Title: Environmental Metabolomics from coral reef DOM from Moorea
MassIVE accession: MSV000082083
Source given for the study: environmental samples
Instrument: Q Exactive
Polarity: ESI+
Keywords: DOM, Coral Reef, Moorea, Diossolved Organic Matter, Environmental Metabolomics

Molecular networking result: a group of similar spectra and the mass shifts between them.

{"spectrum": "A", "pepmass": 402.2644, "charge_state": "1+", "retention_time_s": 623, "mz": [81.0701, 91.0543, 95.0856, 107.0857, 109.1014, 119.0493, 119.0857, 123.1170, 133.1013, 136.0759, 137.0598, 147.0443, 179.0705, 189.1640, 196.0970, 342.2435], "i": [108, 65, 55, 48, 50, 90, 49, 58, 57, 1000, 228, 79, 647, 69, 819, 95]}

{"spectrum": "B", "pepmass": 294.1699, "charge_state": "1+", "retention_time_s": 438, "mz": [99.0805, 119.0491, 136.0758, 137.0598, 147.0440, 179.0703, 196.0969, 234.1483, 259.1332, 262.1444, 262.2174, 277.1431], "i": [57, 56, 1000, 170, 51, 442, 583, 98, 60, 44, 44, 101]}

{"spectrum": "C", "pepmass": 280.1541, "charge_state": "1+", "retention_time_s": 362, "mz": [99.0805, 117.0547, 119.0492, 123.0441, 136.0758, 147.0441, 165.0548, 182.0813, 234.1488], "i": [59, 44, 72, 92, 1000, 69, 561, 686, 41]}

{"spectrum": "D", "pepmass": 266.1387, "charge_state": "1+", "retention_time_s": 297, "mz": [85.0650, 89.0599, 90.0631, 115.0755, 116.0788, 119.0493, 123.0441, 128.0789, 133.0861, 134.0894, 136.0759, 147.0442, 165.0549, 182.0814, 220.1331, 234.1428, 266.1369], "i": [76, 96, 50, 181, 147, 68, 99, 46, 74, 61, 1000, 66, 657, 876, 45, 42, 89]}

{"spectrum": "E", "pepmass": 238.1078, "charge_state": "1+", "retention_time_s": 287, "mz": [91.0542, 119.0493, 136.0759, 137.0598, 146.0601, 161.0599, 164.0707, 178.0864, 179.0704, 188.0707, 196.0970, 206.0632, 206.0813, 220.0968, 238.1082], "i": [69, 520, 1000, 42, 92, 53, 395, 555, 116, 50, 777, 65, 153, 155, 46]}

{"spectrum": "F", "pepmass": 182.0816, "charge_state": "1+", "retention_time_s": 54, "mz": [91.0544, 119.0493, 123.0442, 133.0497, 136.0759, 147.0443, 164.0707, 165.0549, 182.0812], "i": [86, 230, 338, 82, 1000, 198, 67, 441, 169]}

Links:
B vs C: delta m/z 14.0157, +CH2
C vs D: delta m/z 14.0154, +CH2
C vs F: delta m/z 98.0725, +C6H10O
A vs B: delta m/z 108.0945, +C8H12
B vs E: delta m/z 56.0621, +C4H8

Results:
C: [M+H]+ of C15H21NO4; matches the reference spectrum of CCCCCC(=O)NC(Cc1ccc(O)cc1)C(=O)O.
B: Composition C16H24NO4+; not identified further.
D: [M+H]+ of C14H19NO4; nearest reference C(=O)(O)C(Cc1ccc(O)cc1)NC(=O)CCCC, or a close isomer.
F: Level 2: Tyrosine | C9H11NO3 | [M+H]+ | NC(Cc1ccc(O)cc1)C(=O)O
A: Composition C24H36NO4+; not identified further. Class: Carboxylic acids and derivatives.
E: Main product ions: 196.0970 C10H14NO3+, 136.0759 C8H10NO+. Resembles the [M+H]+ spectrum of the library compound (CCOC(=O)C(Cc1ccc(O)cc1)NC(C)=O, m/z 252.1230); the precursor differs by -CH2. (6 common, 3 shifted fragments) So [M+H]+ of C12H15NO4. Treat the relationship as a lead only.
